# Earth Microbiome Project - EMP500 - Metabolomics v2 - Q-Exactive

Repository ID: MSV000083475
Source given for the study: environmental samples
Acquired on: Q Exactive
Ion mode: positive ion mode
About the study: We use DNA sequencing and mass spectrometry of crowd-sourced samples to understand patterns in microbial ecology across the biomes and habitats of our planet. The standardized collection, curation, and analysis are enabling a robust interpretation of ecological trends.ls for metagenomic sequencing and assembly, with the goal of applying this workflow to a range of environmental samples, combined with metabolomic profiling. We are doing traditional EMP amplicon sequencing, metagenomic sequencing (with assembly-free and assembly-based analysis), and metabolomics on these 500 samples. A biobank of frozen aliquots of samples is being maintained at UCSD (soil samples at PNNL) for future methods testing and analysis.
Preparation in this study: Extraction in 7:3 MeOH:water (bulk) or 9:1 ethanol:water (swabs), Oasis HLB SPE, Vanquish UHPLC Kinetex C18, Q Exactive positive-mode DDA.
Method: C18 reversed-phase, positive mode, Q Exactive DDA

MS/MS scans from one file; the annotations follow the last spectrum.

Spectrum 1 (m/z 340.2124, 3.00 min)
95.0851 3 C7H11+
136.0759 5 C8H10NO+
137.0830 4
150.0910 13 C9H12NO+
154.0873 2
154.1231 3 C9H16NO+
164.0704 2 C9H10NO2+
166.0864 8 C9H12NO2+
276.1927 4
286.1795 4 C18H24NO2+ loss of 3 H2O
304.1903 50 C18H26NO3+ loss of 2 H2O
322.2012 56 C18H28NO4+ loss of H2O
322.2390 4
340.2119 100 precursor
Spectrum 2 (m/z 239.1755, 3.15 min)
193.1700 11 C12H21N2+ loss of CH2O2
194.1902 3
221.1649 57 C13H21N2O+ loss of H2O
239.1754 100 precursor
Spectrum 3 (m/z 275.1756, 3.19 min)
71.0858 7 C5H11+
99.0806 6 C6H11O+
130.0653 29 C9H8N+
132.0806 8 C9H10N+
158.0595 5
159.0919 100 C10H11N2+
160.0758 75 C10H10NO+
177.1023 61 C10H13N2O+ loss of C6H10O
178.0658 4
257.1656 21 C16H21N2O+ loss of H2O
275.1753 37 precursor
Spectrum 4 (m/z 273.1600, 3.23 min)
72.0950 3
86.0967 4 C5H12N+
119.0860 3 C9H11+
130.0653 5 C9H8N+
145.1010 4 C11H13+
191.8390 3
227.1544 10 C15H19N2+ loss of CH2O2
255.1494 59 C16H19N2O+ loss of H2O
255.2112 3
273.1598 100 precursor
Spectrum 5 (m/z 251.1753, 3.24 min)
93.0700 2 C7H9+
105.0698 2 C8H9+
107.0855 2 C8H11+
109.1012 3 C8H13+
121.0648 6 C8H9O+
122.0683 6
133.1014 6 C10H13+
141.1276 6 C9H17O+
145.1013 2 C11H13+
149.1074 28 C9H13N2+
151.1114 3
169.1222 2 C10H17O2+ loss of C4H6N2
205.1699 35 C13H21N2+ loss of CH2O2
233.1648 5 C14H21N2O+ loss of H2O
251.1755 100 precursor
Spectrum 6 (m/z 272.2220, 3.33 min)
67.0547 1 C5H7+
71.0859 7 C5H11+
81.0702 3 C6H9+
84.0446 1 C4H6NO+
88.1121 2 C5H14N+
93.0700 2 C7H9+
100.0758 1 C5H10NO+
121.1012 3
126.0371 2
138.1277 3 C9H16N+
148.1122 2 C10H14N+
149.0960 1 C10H13O+
166.1227 15
167.1067 1
184.1332 27 C10H18NO2+ loss of C5H12O
194.1540 4 C12H20NO+ loss of C3H10O2
202.1438 3 C10H20NO3+ loss of C5H10
212.1646 12 C12H22NO2+ loss of C3H8O
254.2117 20 C15H28NO2+ loss of H2O
272.2221 100 precursor
Spectrum 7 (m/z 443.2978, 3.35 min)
70.0654 20 C4H8N+
86.0965 27 C5H12N+
112.0869 12 C5H10N3+
113.0710 2 C5H9N2O+
115.0866 14 C5H11N2O+
128.1069 38 C7H14NO+
156.1021 20 C8H14NO2+
158.0925 12 C6H12N3O2+
175.1191 20 C6H15N4O2+
228.1705 3 C11H22N3O2+
229.1544 4 C11H21N2O3+
271.1760 16 C12H23N4O3+
312.2028 6 C14H26N5O3+
330.2132 59 C14H28N5O4+
384.2490 2 C19H34N3O5+ loss of CH5N3
443.2972 100 precursor
Spectrum 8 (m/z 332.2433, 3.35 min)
70.0655 6 C4H8N+
72.0810 19 C4H10N+
86.0965 100 C5H12N+
91.0540 5 C7H7+
102.0548 5 C4H8NO2+
112.0870 4
132.1019 17 C6H14NO2+
136.0756 21 C8H10NO+
158.1178 6 C8H16NO2+
185.1642 6
254.2114 36 C15H28NO2+ loss of C2H6O3
261.1232 5
272.2220 33 C15H30NO3+ loss of C2H4O2
296.2214 7 C17H30NO3+ loss of 2 H2O
303.1451 28
314.2320 6 C17H32NO4+ loss of H2O
320.1713 15
332.2426 54 precursor
Spectrum 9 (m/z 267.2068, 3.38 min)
221.2007 1 C14H25N2+ loss of CH2O2
249.1962 28 C15H25N2O+ loss of H2O
267.2067 100 precursor
Spectrum 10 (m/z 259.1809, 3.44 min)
100.1121 8 C6H14N+
114.1278 3 C7H16N+
132.0445 3 C8H6NO+
132.0806 7 C9H10N+
160.0757 70 C10H10NO+ loss of C6H13N
200.2008 19
259.1805 100 precursor
Spectrum 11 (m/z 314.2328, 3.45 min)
88.1121 6 C5H14N+
102.0548 6 C4H8NO2+
158.1174 8 C8H16NO2+
198.1489 5 C11H20NO2+
254.2115 100 C15H28NO2+ loss of C2H4O2
272.2221 32 C15H30NO3+ loss of C2H2O
278.2117 5 C17H28NO2+ loss of 2 H2O
296.2210 8
314.2325 15 precursor
Spectrum 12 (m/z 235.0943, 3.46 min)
57.0341 1 C3H5O+
67.0547 4 C5H7+
79.0546 3 C6H7+
81.0701 7 C6H9+
91.0541 3 C7H7+
93.0699 3 C7H9+
95.0856 4 C7H11+
100.1123 5
105.0694 3 C8H9+
107.0855 4 C8H11+
109.0646 3 C7H9O+
109.1008 3 C8H13+
119.0859 3 C9H11+
121.1012 2
129.8420 2
133.1014 3 C10H13+
217.1572 2
235.0940 100 precursor
Spectrum 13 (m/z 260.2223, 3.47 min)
71.0860 8 C5H11+
88.0394 3 C3H6NO2+
88.1123 7 C5H14N+
95.0857 7 C7H11+
100.1118 3 C6H14N+
112.1121 11 C7H14N+
113.0958 2 C7H13O+
126.1282 3 C8H16N+
130.1225 13 C7H16NO+
143.0604 4
154.1224 2
158.1064 3
158.1174 15 C8H16NO2+
160.0761 6
161.0790 5
172.1332 11 C9H18NO2+ loss of C5H12O
182.1904 16 C12H24N+ loss of C2H6O3
200.2009 55 C12H26NO+ loss of C2H4O2
201.2037 3
242.2113 27 C14H28NO2+ loss of H2O
260.2227 100 precursor
Spectrum 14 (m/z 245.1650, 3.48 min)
86.0965 15 C5H12N+
100.1121 100 C6H14N+
130.0652 13 C9H8N+
144.0807 16 C10H10N+
157.0761 6 C10H9N2+ loss of C5H12O
160.0758 5 C10H10NO+ loss of C5H11N
171.0914 9 C11H11N2+ loss of C4H10O
199.1232 5 C13H15N2+ loss of C2H6O
227.1544 73 C15H19N2+ loss of H2O
245.1651 61 precursor
Spectrum 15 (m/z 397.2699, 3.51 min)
177.1388 5 C11H17N2+
223.1446 4 C12H19N2O2+
343.2395 4
361.2485 22 C21H33N2O3+ loss of 2 H2O
379.2590 49 C21H35N2O4+ loss of H2O
397.2697 100 precursor
Spectrum 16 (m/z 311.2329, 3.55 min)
151.1230 12 C9H15N2+
275.2119 20 C17H27N2O+ loss of 2 H2O
293.2224 100 C17H29N2O2+ loss of H2O
311.2356 25 precursor
Spectrum 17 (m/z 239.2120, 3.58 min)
137.1073 10 C8H13N2+
151.1230 22 C9H15N2+ loss of C5H12O
221.2013 100 C14H25N2+ loss of H2O
239.2119 79 precursor
Spectrum 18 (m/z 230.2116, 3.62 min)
71.0859 5 C5H11+
100.1121 15 C6H14N+
127.0325 4
170.1904 100 C11H24N+ loss of C2H4O2
230.2116 73 precursor
Spectrum 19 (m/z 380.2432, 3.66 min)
326.2115 8 C21H28NO2+ loss of 3 H2O
344.2222 24 C21H30NO3+ loss of 2 H2O
362.2327 100 C21H32NO4+ loss of H2O
380.2426 30 precursor
Spectrum 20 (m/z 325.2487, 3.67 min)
151.1230 21 C9H15N2+
289.1977 5
289.2272 24 C18H29N2O+ loss of 2 H2O
307.2083 17
307.2383 78 C18H31N2O2+ loss of H2O
325.2489 100 precursor
Spectrum 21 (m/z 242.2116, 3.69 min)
71.0858 9 C5H11+
95.0855 5 C7H11+
112.1121 6 C7H14N+
130.1227 22 C7H16NO+
196.1694 5 C12H22NO+ loss of C2H6O
200.2009 100 C12H26NO+ loss of C2H2O
242.2121 21 precursor
Spectrum 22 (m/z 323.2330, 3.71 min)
153.1386 100 C9H17N2+
179.1180 5 C10H15N2O+
259.0868 7
287.2116 9 C18H27N2O+ loss of 2 H2O
305.2226 65 C18H29N2O2+ loss of H2O
306.2060 11 C18H28NO3+ loss of NH3
323.2334 66 precursor
Spectrum 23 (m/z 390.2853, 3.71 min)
86.0601 23 C4H8NO+
104.0706 100 C4H10NO2+
204.1595 11 C10H22NO3+
217.0805 5
276.1807 6 C13H26NO5+
372.2743 5 C20H38NO5+ loss of H2O
373.1959 8
390.2869 19 precursor
Spectrum 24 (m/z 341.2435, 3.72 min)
99.0806 3 C6H11O+
107.0857 3 C8H11+
115.1230 33 C6H15N2+
153.1394 3 C9H17N2+
169.1339 4 C9H17N2O+
172.1331 4 C9H18NO2+
179.1184 5 C10H15N2O+
186.1483 3 C10H20NO2+
198.1849 15 C12H24NO+
207.1483 4 C12H19N2O+
227.1283 6 C12H19O4+
277.2278 6 C17H29N2O+ loss of CH2O2 + H2O
291.1039 3
305.2221 65 C18H29N2O2+ loss of 2 H2O
306.2074 4 C18H28NO3+ loss of H2O + NH3
309.1602 4
323.2331 67 C18H31N2O3+ loss of H2O
341.2436 100 precursor
Spectrum 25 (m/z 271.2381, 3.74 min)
68.0498 1 C4H6N+
69.0703 3 C5H9+
81.0699 1 C6H9+
95.0852 1 C7H11+
98.0965 3 C6H12N+
112.1120 1 C7H14N+
115.1229 7 C6H15N2+
116.1072 1 C6H14NO+
124.1118 2 C8H14N+
128.1436 2 C8H18N+
130.1227 3 C7H16NO+
138.1278 11 C9H16N+
139.1120 2 C9H15O+
151.1235 1
156.1381 4 C9H18NO+
159.0808 3
169.1344 1 C9H17N2O+
208.2054 1 C14H26N+ loss of CH5NO2
226.2164 1 C14H28NO+ loss of CH3NO
235.2160 3 C15H27N2+ loss of 2 H2O
253.2269 7 C15H29N2O+ loss of H2O
271.2380 100 precursor

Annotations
1 (340.2124): C18H30NO5+; most likely C18H29NO5 as [M+H]+. No structure assigned. Estimated probability 0.95.
2 (239.1755): C13H23N2O2+; most likely C13H22N2O2 as [M+H]+. No structure assigned. Estimated probability 0.96.
Ranked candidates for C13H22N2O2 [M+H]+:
  0.46 10-(1H-imidazol-5-yl)decanoic acid, O=C(O)CCCCCCCCCc1cnc[nH]1
  0.54 other
3 (275.1756): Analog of C9:0 Serotonin (CCCCCCCCC(=O)NCCc1c[nH]c2ccc(O)cc12); mass difference -42.0470, -C3H6. Formula C16H22N2O2, [M+H]+. Reads as C3H6 fewer (shorter chain).
4 (273.1600): C16H21N2O2+; most likely C16H20N2O2 as [M+H]+. No structure assigned. Class: Indoles and derivatives. Estimated probability 0.93.
Ranked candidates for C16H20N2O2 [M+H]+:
  0.25 N-[2-(1H-indol-3-yl)ethyl]-5-oxohexanamide, CC(=O)CCCC(=O)NCCc1c[nH]c2ccccc12
  0.75 other
5 (251.1753): C14H23N2O2+; most likely C14H22N2O2 as [M+H]+. No structure assigned. Estimated probability 0.71.
6 (272.2220): Composition C15H30NO3+; not identified further. Estimated probability 1.00.
7 (443.2978): C20H39N6O5+; most likely C20H38N6O5 as [M+H]+. No structure assigned. Estimated probability 0.99.
8 (332.2433): C17H34NO5+; most likely C17H33NO5 as [M+H]+. No structure assigned. Estimated probability 0.82.
9 (267.2068): C15H27N2O2+; most likely C15H26N2O2 as [M+H]+. No structure assigned.
10 (259.1809): Level 4: C16H22N2O | [M+H]+.
11 (314.2328): Composition C17H32NO4+; not identified further.
12 (235.0943): Composition C11H16NaO4+; not identified further. This ion alone may not settle the call. Estimated probability 0.91.
13 (260.2223): C14H30NO3+; most likely C14H29NO3 as [M+H]+. No structure assigned. Estimated probability 0.96.
14 (245.1650): Composition C15H21N2O+; not identified further. Estimated probability 0.99.
15 (397.2699): Composition C21H37N2O5+; not identified further.
16 (311.2329): Composition C17H31N2O3+; not identified further.
17 (239.2120): C14H27N2O+; most likely C14H26N2O as [M+H]+. No structure assigned. Estimated probability 0.93.
18 (230.2116): C13H28NO2+; most likely C13H27NO2 as [M+H]+. No structure assigned. Class: Carboxylic acids and derivatives. Estimated probability 0.95.
19 (380.2432): Composition C21H34NO5+; not identified further. Estimated probability 0.99.
20 (325.2487): Composition C18H33N2O3+; not identified further.
21 (242.2116): Composition C14H28NO2+; not identified further. Estimated probability 1.00.
22 (323.2330): Composition C18H31N2O3+; not identified further.
23 (390.2853): Ion C20H40NO6+; neutral C20H39NO6, RDBE 2; structure open.
24 (341.2435): C18H33N2O4+; most likely C18H32N2O4 as [M+H]+. No structure assigned.
25 (271.2381): C15H31N2O2+; most likely C15H30N2O2 as [M+H]+. No structure assigned. Estimated probability 0.70.
